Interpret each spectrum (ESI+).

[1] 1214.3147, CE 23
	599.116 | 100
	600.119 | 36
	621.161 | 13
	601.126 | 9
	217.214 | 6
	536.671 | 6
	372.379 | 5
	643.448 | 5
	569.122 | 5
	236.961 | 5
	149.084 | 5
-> No annotation. tR 138 s.

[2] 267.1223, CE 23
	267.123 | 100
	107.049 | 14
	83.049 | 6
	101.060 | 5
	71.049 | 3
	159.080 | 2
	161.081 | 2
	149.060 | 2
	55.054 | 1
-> Composition C14H19O5+; not identified further. Estimated probability 0.99. tR 139 s.
Peaks: 55.054 C4H7+; 71.049 C4H7O+ (C10H12O4 lost); 83.049 C5H7O+ (C9H12O4 lost); 101.060 C5H9O2+ (C9H10O3 lost); 107.049 C7H7O+ (C7H12O4 lost); 149.060 C9H9O2+ (C5H10O3 lost); 159.080 C11H11O+ (C3H8O4 lost); 161.081 C7H13O4+ (C7H6O lost); 267.123 C14H19O5+ (precursor)

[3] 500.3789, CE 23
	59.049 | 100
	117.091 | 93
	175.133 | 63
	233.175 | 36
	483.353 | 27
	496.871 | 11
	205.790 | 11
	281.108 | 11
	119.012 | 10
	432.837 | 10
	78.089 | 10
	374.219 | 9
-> C24H50O9, seen as [M+NH4]+; assigned to PPG (8), CC(O)COC(C)COC(C)COC(C)COC(C)COC(C)COC(C)COC(C)CO. Likely class: Organooxygen compounds. Estimated probability 0.92. tR 140 s.
Peaks: 59.049 C3H7O+; 117.091 C6H13O2+; 175.133 C9H19O3+; 233.175 C12H25O4+; 483.353 C24H51O9+ (NH3 lost)
Possible structures for C24H50O9 [M+NH4]+ (probability): PPG (8), CC(O)COC(C)COC(C)COC(C)COC(C)COC(C)COC(C)COC(C)CO: 92%; not listed: 8%

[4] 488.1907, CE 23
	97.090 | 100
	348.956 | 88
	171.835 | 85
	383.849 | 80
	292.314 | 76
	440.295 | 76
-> Not annotated. tR 143 s.

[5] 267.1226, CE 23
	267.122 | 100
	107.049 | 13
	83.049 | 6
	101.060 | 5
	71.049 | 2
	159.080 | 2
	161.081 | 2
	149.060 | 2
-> Composition C14H19O5+; not identified further. Estimated probability 0.99. tR 150 s.
Peaks: 71.049 C4H7O+ (C10H12O4 lost); 83.049 C5H7O+ (C9H12O4 lost); 101.060 C5H9O2+ (C9H10O3 lost); 107.049 C7H7O+ (C7H12O4 lost); 149.060 C9H9O2+ (C5H10O3 lost); 159.080 C11H11O+ (C3H8O4 lost); 161.081 C7H13O4+ (C7H6O lost); 267.122 C14H19O5+ (precursor)

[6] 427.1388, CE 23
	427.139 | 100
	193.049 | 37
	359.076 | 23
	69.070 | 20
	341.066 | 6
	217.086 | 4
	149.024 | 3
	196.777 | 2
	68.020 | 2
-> Best ion formula, uncertain: C23H23O8+. Estimated probability 0.83. tR 151 s.
Peaks: 69.070 C5H9+; 149.024 C8H5O3+; 193.049 C10H9O4+; 217.086 C13H13O3+; 341.066 C18H13O7+ (C5H10O lost); 359.076 C18H15O8+ (C5H8 lost); 427.139 C23H23O8+ (precursor)

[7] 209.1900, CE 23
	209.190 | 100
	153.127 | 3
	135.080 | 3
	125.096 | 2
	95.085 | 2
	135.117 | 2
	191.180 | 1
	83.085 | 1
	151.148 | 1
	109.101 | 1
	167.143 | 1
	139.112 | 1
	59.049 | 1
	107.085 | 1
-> Composition C14H25O+; not identified further. Estimated probability 1.00. tR 151 s.
Peaks: 59.049 C3H7O+ (C11H18 lost); 83.085 C6H11+ (C8H14O lost); 95.085 C7H11+ (C7H14O lost); 107.085 C8H11+ (C6H14O lost); 109.101 C8H13+ (C6H12O lost); 125.096 C8H13O+ (C6H12 lost); 135.117 C10H15+ (C4H10O lost); 139.112 C9H15O+ (C5H10 lost); 151.148 C11H19+ (C3H6O lost); 153.127 C10H17O+ (C4H8 lost); 167.143 C11H19O+ (C3H6 lost); 191.180 C14H23+ (H2O lost); 209.190 C14H25O+ (precursor)
Possible structures (probability): 2,4,7,9-Tetramethyl-5-decyne-4,7-diol, CC(C)CC(C)(O)C#CC(C)(O)CC(C)C as [M+H-H2O]+: 30%; 1,3a,7,7,7a-pentamethyl-3,4,5,6-tetrahydro-1H-inden-2-one, CC1C(=O)CC2(C)CCCC(C)(C)C12C as [M+H]+: 6%; 2-hexyl-4,4-dimethylcyclohex-2-en-1-one, CCCCCCC1=CC(C)(C)CCC1=O as [M+H]+: 3%; 3-hexyl-5,5-dimethylcyclohex-2-en-1-one, CCCCCCC1=CC(=O)CC(C)(C)C1 as [M+H]+: 3%; not listed: 58%

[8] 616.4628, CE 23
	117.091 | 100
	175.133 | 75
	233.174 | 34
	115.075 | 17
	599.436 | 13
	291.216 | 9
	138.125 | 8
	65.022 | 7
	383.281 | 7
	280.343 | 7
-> [M+NH4]+ of C30H62O11: PPG (10), CC(O)COC(C)COC(C)COC(C)COC(C)COC(C)COC(C)COC(C)COC(C)COC(C)CO, or an isomer much like it. Likely class: Organooxygen compounds. Estimated probability 0.92. tR 156 s.
Peaks: 115.075 C6H11O2+; 117.091 C6H13O2+; 175.133 C9H19O3+; 233.174 C12H25O4+; 291.216 C15H31O5+; 599.436 C30H63O11+ (NH3 lost)
Possible structures for C30H62O11 [M+NH4]+ (probability): PPG (10), CC(O)COC(C)COC(C)COC(C)COC(C)COC(C)COC(C)COC(C)COC(C)COC(C)CO: 47%; CC(O)COC(C)COC(C)COC(C)COC(C)COCC(C)OCC(C)OCC(C)OCC(C)OCC(C)O: 10%; not listed: 43%

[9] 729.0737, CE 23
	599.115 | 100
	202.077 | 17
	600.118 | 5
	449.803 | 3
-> Not annotated. tR 173 s.

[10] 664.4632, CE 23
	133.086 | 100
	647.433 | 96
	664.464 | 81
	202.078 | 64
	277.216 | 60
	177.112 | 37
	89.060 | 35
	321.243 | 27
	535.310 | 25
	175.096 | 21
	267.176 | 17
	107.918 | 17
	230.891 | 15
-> Likely formula C34H62O11 ([M+NH4]+, ion C34H66NO11+). Likely class: Benzene and substituted derivatives. Estimated probability 0.94. tR 187 s.
Peaks: 89.060 C4H9O2+; 133.086 C6H13O3+; 175.096 C8H15O4+; 177.112 C8H17O4+; 202.078 C16H10+•; 277.216 C18H29O2+; 321.243 C20H33O3+; 535.310 C26H47O11+ (C8H19N lost); 664.464 C34H66NO11+ (precursor)
Possible structures for C34H62O11 [M+NH4]+ (probability): Oxtoxynol-10, CC(C)(C)CC(C)(C)c1ccc(OCCOCCOCCOCCOCCOCCOCCOCCOCCOCCO)cc1: 50%; CCCCCC(C)(C)c1ccc(OCCOCCOCCOCCOCCOCCOCCOCCOCCOCCO)cc1: 4%; not listed: 46%

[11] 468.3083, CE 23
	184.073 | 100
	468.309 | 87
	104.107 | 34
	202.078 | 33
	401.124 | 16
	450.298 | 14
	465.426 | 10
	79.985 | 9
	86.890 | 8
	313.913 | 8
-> lysophosphatidylcholine; LPC 14:0; C22H46NO7P; [M+H]+. tR 197 s.
Peaks: 104.107 C5H14NO+; 184.073 C5H15NO4P+; 450.298 C22H45NO6P+ (H2O lost); 468.309 C22H47NO7P+ (precursor)

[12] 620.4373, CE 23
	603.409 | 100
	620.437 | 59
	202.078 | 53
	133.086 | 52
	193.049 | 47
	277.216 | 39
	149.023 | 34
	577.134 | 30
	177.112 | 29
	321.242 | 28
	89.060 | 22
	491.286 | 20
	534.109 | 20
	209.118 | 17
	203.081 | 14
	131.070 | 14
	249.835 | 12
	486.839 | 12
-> Likely formula C32H58O10 ([M+NH4]+, ion C32H62NO10+). Likely class: Benzene and substituted derivatives. Estimated probability 0.95. tR 200 s.
Peaks: 89.060 C4H9O2+; 131.070 C6H11O3+; 133.086 C6H13O3+; 149.023 C8H5O3+; 177.112 C8H17O4+; 193.049 C10H9O4+; 202.078 C16H10+•; 209.118 C12H17O3+; 277.216 C18H29O2+; 321.242 C20H33O3+; 491.286 C24H43O10+ (C8H19N lost); 603.409 C32H59O10+ (NH3 lost); 620.437 C32H62NO10+ (precursor)
Possible structures for C32H58O10 [M+NH4]+ (probability): Igepal CA, CC(C)(C)CC(C)(C)c1ccc(OCCOCCOCCOCCOCCOCCOCCOCCOCCO)cc1: 49%; CCCCCCCCc1ccc(OCCOCCOCCOCCOCCOCCOCCOCCOCCO)cc1: 13%; not listed: 38%

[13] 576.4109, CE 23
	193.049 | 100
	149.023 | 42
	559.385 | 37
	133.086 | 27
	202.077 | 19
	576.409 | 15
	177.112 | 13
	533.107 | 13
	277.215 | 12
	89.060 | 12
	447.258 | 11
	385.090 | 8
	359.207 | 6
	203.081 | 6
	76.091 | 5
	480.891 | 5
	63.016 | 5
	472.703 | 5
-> Likely formula C30H54O9 ([M+NH4]+, ion C30H58NO9+). Likely class: Benzene and substituted derivatives. Estimated probability 0.97. tR 202 s.
Peaks: 89.060 C4H9O2+; 133.086 C6H13O3+; 149.023 C8H5O3+; 177.112 C8H17O4+; 193.049 C10H9O4+; 202.077 C16H10+•; 277.215 C18H29O2+; 359.207 C18H31O7+; 447.258 C22H39O9+ (C8H19N lost); 559.385 C30H55O9+ (NH3 lost); 576.409 C30H58NO9+ (precursor)
Possible structures for C30H54O9 [M+NH4]+ (probability): Anapoe-X-114, CC(C)(C)CC(C)(C)c1ccc(OCCOCCOCCOCCOCCOCCOCCOCCO)cc1: 48%; CCCCCCCCc1ccc(OCCOCCOCCOCCOCCOCCOCCOCCO)cc1: 4%; not listed: 48%

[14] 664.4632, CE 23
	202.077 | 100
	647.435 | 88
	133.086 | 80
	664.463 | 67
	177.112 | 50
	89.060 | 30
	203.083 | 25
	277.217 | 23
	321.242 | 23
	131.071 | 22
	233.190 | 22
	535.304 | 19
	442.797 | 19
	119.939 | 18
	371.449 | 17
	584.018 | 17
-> Likely formula C34H62O11 ([M+NH4]+, ion C34H66NO11+). Likely class: Benzene and substituted derivatives. Estimated probability 0.93. tR 208 s.
Peaks: 89.060 C4H9O2+; 131.071 C6H11O3+; 133.086 C6H13O3+; 177.112 C8H17O4+; 202.077 C16H10+•; 233.190 C16H25O+; 277.217 C18H29O2+; 321.242 C20H33O3+; 647.435 C34H63O11+ (NH3 lost); 664.463 C34H66NO11+ (precursor)
Possible structures for C34H62O11 [M+NH4]+ (probability): Oxtoxynol-10, CC(C)(C)CC(C)(C)c1ccc(OCCOCCOCCOCCOCCOCCOCCOCCOCCOCCO)cc1: 50%; CCCCCC(C)(C)c1ccc(OCCOCCOCCOCCOCCOCCOCCOCCOCCOCCO)cc1: 4%; not listed: 46%

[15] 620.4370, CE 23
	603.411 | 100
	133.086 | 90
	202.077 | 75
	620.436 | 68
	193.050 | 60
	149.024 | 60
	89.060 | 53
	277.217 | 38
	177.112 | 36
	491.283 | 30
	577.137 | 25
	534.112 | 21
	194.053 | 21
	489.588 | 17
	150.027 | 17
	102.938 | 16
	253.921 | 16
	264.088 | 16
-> Likely formula C32H58O10 ([M+NH4]+, ion C32H62NO10+). Likely class: Benzene and substituted derivatives. Estimated probability 0.95. tR 210 s.
Peaks: 89.060 C4H9O2+; 133.086 C6H13O3+; 149.024 C8H5O3+; 177.112 C8H17O4+; 193.050 C10H9O4+; 202.077 C16H10+•; 277.217 C18H29O2+; 603.411 C32H59O10+ (NH3 lost); 620.436 C32H62NO10+ (precursor)
Possible structures for C32H58O10 [M+NH4]+ (probability): Igepal CA, CC(C)(C)CC(C)(C)c1ccc(OCCOCCOCCOCCOCCOCCOCCOCCOCCO)cc1: 49%; CCCCCCCCc1ccc(OCCOCCOCCOCCOCCOCCOCCOCCOCCO)cc1: 13%; not listed: 38%

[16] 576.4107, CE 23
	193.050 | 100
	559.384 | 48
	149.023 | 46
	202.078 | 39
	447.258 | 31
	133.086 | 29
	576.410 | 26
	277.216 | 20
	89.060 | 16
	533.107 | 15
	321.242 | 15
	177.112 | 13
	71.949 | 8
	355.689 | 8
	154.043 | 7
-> Likely formula C30H54O9 ([M+NH4]+, ion C30H58NO9+). Likely class: Benzene and substituted derivatives. Estimated probability 0.97. tR 213 s.
Peaks: 89.060 C4H9O2+; 133.086 C6H13O3+; 149.023 C8H5O3+; 177.112 C8H17O4+; 193.050 C10H9O4+; 202.078 C16H10+•; 277.216 C18H29O2+; 447.258 C22H39O9+ (C8H19N lost); 559.384 C30H55O9+ (NH3 lost); 576.410 C30H58NO9+ (precursor)
Possible structures for C30H54O9 [M+NH4]+ (probability): Anapoe-X-114, CC(C)(C)CC(C)(C)c1ccc(OCCOCCOCCOCCOCCOCCOCCOCCO)cc1: 48%; CCCCCCCCc1ccc(OCCOCCOCCOCCOCCOCCOCCOCCO)cc1: 4%; not listed: 48%

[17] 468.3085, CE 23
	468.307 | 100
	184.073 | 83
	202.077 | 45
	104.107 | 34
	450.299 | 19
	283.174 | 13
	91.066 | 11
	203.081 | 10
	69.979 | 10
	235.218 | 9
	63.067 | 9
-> [M+H]+ of LPC 14:0, C22H46NO7P (rule-based lipid annotation). tR 218 s.
Peaks: 104.107 C5H14NO+; 184.073 C5H15NO4P+; 468.307 C22H47NO7P+ (precursor)

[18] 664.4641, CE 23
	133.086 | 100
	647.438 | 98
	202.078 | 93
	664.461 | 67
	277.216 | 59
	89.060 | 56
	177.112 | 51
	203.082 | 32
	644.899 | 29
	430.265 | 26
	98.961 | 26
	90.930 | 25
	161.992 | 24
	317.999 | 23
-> Composition C34H66NO11+; not identified further. Likely class: Benzene and substituted derivatives. Estimated probability 0.95. tR 219 s.
Peaks: 89.060 C4H9O2+; 133.086 C6H13O3+; 177.112 C8H17O4+; 202.078 C16H10+•; 277.216 C18H29O2+; 430.265 C18H40NO10+; 647.438 C34H63O11+ (NH3 lost); 664.461 C34H66NO11+ (precursor)

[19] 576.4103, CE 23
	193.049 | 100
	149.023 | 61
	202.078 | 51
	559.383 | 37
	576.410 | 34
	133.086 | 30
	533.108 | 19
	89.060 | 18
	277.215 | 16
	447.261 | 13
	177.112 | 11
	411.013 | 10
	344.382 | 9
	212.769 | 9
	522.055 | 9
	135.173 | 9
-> Likely formula C30H54O9 ([M+NH4]+, ion C30H58NO9+). Likely class: Benzene and substituted derivatives. Estimated probability 0.96. tR 224 s.
Peaks: 89.060 C4H9O2+; 133.086 C6H13O3+; 149.023 C8H5O3+; 177.112 C8H17O4+; 193.049 C10H9O4+; 202.078 C16H10+•; 277.215 C18H29O2+; 559.383 C30H55O9+ (NH3 lost); 576.410 C30H58NO9+ (precursor)
Possible structures for C30H54O9 [M+NH4]+ (probability): Anapoe-X-114, CC(C)(C)CC(C)(C)c1ccc(OCCOCCOCCOCCOCCOCCOCCOCCO)cc1: 48%; CCCCCCCCc1ccc(OCCOCCOCCOCCOCCOCCOCCOCCO)cc1: 4%; not listed: 48%

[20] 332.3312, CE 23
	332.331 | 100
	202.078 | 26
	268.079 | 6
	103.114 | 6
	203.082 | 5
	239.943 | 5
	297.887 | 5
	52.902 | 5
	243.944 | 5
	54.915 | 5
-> Unknown. tR 225 s.

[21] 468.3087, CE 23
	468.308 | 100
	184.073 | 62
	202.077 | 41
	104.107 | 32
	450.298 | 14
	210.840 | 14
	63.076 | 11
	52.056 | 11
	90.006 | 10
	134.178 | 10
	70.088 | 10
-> lysophosphatidylcholine; LPC 14:0; C22H46NO7P; [M+H]+. tR 229 s.
Peaks: 104.107 C5H14NO+; 184.073 C5H15NO4P+; 450.298 C22H45NO6P+ (H2O lost); 468.308 C22H47NO7P+ (precursor)

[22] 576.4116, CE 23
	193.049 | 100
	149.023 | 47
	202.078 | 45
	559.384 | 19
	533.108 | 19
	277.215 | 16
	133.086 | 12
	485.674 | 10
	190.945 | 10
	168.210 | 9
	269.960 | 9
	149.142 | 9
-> Likely formula C30H54O9 ([M+NH4]+, ion C30H58NO9+). Likely class: Benzene and substituted derivatives. Estimated probability 0.94. tR 236 s.
Peaks: 133.086 C6H13O3+; 149.023 C8H5O3+; 193.049 C10H9O4+; 202.078 C16H10+•; 277.215 C18H29O2+; 559.384 C30H55O9+ (NH3 lost)
Possible structures for C30H54O9 [M+NH4]+ (probability): Anapoe-X-114, CC(C)(C)CC(C)(C)c1ccc(OCCOCCOCCOCCOCCOCCOCCOCCO)cc1: 48%; CCCCCCCCc1ccc(OCCOCCOCCOCCOCCOCCOCCOCCO)cc1: 4%; not listed: 48%

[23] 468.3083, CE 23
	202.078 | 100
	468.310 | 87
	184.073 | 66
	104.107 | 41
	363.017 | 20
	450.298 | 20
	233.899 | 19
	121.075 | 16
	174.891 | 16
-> [M+H]+ of LPC 14:0, C22H46NO7P (rule-based lipid annotation). tR 240 s.
Peaks: 104.107 C5H14NO+; 184.073 C5H15NO4P+; 450.298 C22H45NO6P+ (H2O lost); 468.310 C22H47NO7P+ (precursor)

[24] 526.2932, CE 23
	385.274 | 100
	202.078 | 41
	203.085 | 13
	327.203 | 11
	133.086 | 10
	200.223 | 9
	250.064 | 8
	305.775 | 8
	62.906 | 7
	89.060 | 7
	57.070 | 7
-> Level 3: LPE 22:6 | C27H44NO7P | [M+H]+. Double-bond position and branching are not determined. tR 245 s.
Peaks: 57.070 C4H9+; 203.085 C16H11+; 250.064 C12H13NO3P+; 385.274 C25H37O3+ (C2H8NO4P lost)

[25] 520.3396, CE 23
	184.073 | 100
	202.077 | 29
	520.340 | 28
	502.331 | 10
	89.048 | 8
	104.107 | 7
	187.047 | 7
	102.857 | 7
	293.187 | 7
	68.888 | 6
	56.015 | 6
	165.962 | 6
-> Fragments are those of a lysophosphatidylcholine. Mass fits LPC 18:2, C26H50NO7P, as [M+H]+. tR 248 s.
Peaks: 104.107 C5H14NO+; 184.073 C5H15NO4P+; 293.187 C14H30O4P+; 520.340 C26H51NO7P+ (precursor)

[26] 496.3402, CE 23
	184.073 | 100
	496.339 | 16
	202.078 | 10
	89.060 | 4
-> Composition C24H51NO7P+; not identified further. Estimated probability 1.00. tR 252 s.
Peaks: 184.073 C5H15NO4P+; 496.339 C24H51NO7P+ (precursor)

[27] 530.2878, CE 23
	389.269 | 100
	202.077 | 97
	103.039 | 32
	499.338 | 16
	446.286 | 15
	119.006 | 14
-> Likely formula C26H44NO8P ([M+H]+, ion C26H45NO8P+). Likely class: Glycerophospholipids. Estimated probability 0.90. tR 253 s.
Peaks: 103.039 C4H7O3+; 389.269 C24H37O4+ (C2H8NO4P lost)

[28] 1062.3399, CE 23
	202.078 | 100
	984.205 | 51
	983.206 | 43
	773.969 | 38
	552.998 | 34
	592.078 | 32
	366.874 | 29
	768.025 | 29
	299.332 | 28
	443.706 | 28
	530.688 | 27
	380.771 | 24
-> Unknown. tR 260 s.

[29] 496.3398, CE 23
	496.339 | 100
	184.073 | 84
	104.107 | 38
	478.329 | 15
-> Level 3: LPC 16:0 | C24H50NO7P | [M+H]+. tR 266 s.
Peaks: 104.107 C5H14NO+; 184.073 C5H15NO4P+; 478.329 C24H49NO6P+ (H2O lost); 496.339 C24H51NO7P+ (precursor)

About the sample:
Species: Homo sapiens
Instrument: Thermo Orbitrap Exploris 240
Strain: HFF-hTERT fibroblasts
Time: 48 hours post infection
Material: cultured fibroblast cells
Treatment: HCMV infection (TB40/E-GFP)
Run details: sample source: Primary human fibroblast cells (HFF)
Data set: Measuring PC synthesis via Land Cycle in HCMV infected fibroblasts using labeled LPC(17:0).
